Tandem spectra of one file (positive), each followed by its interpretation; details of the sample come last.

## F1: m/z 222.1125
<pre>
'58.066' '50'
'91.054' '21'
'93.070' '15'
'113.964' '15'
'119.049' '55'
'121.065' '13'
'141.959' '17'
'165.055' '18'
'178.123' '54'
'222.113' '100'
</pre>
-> The ion is C12H16NO3+. Retention 0.9 min.
Peak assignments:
  58.066: C3H8N+
  91.054: C7H7+
  93.070: C7H9+
  119.049: C8H7O+
  121.065: C8H9O+
  165.055: C9H9O3+ loss of C3H7N
  178.123: C11H16NO+ loss of CO2
  222.113: precursor

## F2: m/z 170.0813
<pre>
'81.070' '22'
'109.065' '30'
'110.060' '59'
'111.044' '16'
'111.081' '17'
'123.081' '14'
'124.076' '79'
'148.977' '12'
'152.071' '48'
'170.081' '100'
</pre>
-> The ion is C8H12NO3+. Retention 0.9 min.
Peak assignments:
  81.070: C6H9+ loss of C2H3NO3
  109.065: C7H9O+ loss of CH3NO2
  110.060: C6H8NO+ loss of C2H4O2
  111.044: C6H7O2+ loss of C2H5NO
  111.081: C7H11O+ loss of CHNO2
  124.076: C7H10NO+ loss of CH2O2
  152.071: C8H10NO2+ loss of H2O
  170.081: precursor

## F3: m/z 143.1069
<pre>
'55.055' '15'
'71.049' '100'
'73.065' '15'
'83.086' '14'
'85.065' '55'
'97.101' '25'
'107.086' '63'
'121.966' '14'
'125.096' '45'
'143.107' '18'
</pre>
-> C8H15O2+; most likely C8H14O2 as [M+H]+. No structure assigned. Retention 0.9 min.
Peak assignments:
  55.055: C4H7+ loss of C4H8O2
  71.049: C4H7O+ loss of C4H8O
  73.065: C4H9O+ loss of C4H6O
  83.086: C6H11+ loss of C2H4O2
  85.065: C5H9O+ loss of C3H6O
  97.101: C7H13+ loss of CH2O2
  107.086: C8H11+ loss of 2 H2O
  125.096: C8H13O+ loss of H2O
  143.107: precursor

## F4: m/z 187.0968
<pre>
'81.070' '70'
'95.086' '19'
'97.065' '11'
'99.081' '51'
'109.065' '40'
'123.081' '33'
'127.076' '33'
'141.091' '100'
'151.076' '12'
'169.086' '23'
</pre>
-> The ion is C9H15O4+. Retention 0.9 min.
Peak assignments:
  81.070: C6H9+
  95.086: C7H11+ loss of C2H4O4
  97.065: C6H9O+ loss of C3H6O3
  99.081: C6H11O+ loss of C3H4O3
  109.065: C7H9O+ loss of C2H6O3
  123.081: C8H11O+ loss of CH2O2 + H2O
  127.076: C7H11O2+ loss of C2H4O2
  141.091: C8H13O2+ loss of CH2O2
  151.076: C9H11O2+ loss of 2 H2O
  169.086: C9H13O3+ loss of H2O

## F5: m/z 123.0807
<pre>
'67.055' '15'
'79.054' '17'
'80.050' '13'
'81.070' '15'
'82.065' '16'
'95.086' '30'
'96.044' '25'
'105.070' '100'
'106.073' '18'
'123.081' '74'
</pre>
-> The ion is C8H11O+. Possibly formed in the source. Retention 0.7 min.
Peak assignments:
  67.055: C5H7+ loss of C3H4O
  79.054: C6H7+ loss of C2H4O
  81.070: C6H9+ loss of C2H2O
  95.086: C7H11+ loss of CO
  105.070: C8H9+ loss of H2O
  123.081: precursor

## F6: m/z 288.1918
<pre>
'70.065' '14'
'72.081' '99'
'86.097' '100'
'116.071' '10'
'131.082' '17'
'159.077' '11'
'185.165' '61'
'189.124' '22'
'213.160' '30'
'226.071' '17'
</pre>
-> C13H26N3O4+; most likely C13H25N3O4 as [M+H]+. No structure assigned. Class: Polypeptides. Retention 0.7 min.
Peak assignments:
  70.065: C4H8N+
  72.081: C4H10N+
  86.097: C5H12N+
  116.071: C5H10NO2+
  131.082: C5H11N2O2+
  159.077: C6H11N2O3+
  185.165: C10H21N2O+
  189.124: C8H17N2O3+ loss of C5H9NO
  213.160: C11H21N2O2+ loss of C2H5NO2

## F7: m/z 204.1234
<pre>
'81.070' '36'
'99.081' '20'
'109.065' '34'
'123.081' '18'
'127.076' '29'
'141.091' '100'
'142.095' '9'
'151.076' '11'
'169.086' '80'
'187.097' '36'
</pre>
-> C9H18NO4+; most likely C9H14O4 as [M+NH4]+. No structure assigned. Retention 0.9 min.
Peak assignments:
  81.070: C6H9+
  99.081: C6H11O+
  109.065: C7H9O+ loss of C2H9NO3
  123.081: C8H11O+ loss of CH7NO3
  127.076: C7H11O2+ loss of C2H7NO2
  141.091: C8H13O2+ loss of CH5NO2
  151.076: C9H11O2+ loss of 2 H2O + NH3
  169.086: C9H13O3+ loss of H2O + NH3
  187.097: C9H15O4+ loss of NH3

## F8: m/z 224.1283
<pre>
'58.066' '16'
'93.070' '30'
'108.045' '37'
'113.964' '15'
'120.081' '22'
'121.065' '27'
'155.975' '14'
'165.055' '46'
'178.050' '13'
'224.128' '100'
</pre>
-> The ion is C12H18NO3+. Retention 0.7 min.
Peak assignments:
  58.066: C3H8N+
  93.070: C7H9+
  108.045: C6H6NO+
  120.081: C8H10N+
  121.065: C8H9O+
  165.055: C9H9O3+ loss of C3H9N
  224.128: precursor

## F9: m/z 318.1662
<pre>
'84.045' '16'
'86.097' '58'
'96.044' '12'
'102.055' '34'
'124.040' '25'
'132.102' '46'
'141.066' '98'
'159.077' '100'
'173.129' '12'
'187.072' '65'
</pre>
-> C13H24N3O6+; most likely C13H23N3O6 as [M+H]+. No structure assigned. Retention 0.9 min.
Peak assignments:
  84.045: C4H6NO+
  86.097: C5H12N+
  96.044: C5H6NO+
  102.055: C4H8NO2+
  124.040: C6H6NO2+
  132.102: C6H14NO2+
  141.066: C6H9N2O2+
  159.077: C6H11N2O3+
  173.129: C8H17N2O2+
  187.072: C7H11N2O4+

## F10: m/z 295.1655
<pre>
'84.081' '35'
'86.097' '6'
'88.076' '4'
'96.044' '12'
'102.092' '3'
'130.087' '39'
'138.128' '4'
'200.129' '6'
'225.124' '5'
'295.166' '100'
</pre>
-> The ion is C15H23N2O4+. Class: Carboxylic acids and derivatives. Retention 0.8 min.
Peak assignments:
  84.081: C5H10N+
  86.097: C5H12N+
  88.076: C4H10NO+
  96.044: C5H6NO+
  102.092: C5H12NO+
  130.087: C6H12NO2+
  138.128: C9H16N+
  200.129: C10H18NO3+ loss of C5H5NO
  225.124: C11H17N2O3+ loss of C4H6O
  295.166: precursor

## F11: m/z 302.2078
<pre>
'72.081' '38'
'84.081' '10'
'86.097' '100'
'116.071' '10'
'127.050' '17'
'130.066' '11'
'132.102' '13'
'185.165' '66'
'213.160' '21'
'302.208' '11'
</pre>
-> C14H28N3O4+; most likely C14H27N3O4 as [M+H]+. No structure assigned. Class: Polypeptides. Retention 0.8 min.
Peak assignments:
  72.081: C4H10N+
  84.081: C5H10N+
  86.097: C5H12N+
  116.071: C5H10NO2+
  127.050: C5H7N2O2+
  130.066: C9H8N+
  132.102: C6H14NO2+
  185.165: C10H21N2O+
  213.160: C11H21N2O2+ loss of C3H7NO2
  302.208: precursor
Candidates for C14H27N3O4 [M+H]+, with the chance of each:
  Ile-Val-Ala, CCC(C)C(N)C(=O)NC(C(=O)NC(C)C(=O)O)C(C)C 0.06
  Val-Ile-Ala, CCC(C)C(NC(=O)C(N)C(C)C)C(=O)NC(C)C(=O)O 0.04
  none of these 0.90

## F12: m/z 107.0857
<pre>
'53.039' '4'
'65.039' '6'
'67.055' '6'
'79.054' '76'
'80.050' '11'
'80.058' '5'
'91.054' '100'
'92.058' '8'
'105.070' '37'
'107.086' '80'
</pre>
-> The ion is C8H11+. Retention 1.0 min.
Peak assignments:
  53.039: C4H5+ loss of C4H6
  65.039: C5H5+ loss of C3H6
  67.055: C5H7+ loss of C3H4
  79.054: C6H7+ loss of C2H4
  91.054: C7H7+ loss of CH4
  107.086: precursor

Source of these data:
Organism or sample type: Homo sapiens
Acquired on: Q Exactive
Study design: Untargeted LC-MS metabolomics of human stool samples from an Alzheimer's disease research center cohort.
Run details: material: stool
Title: U19 Stanford ADRC Samples
MassIVE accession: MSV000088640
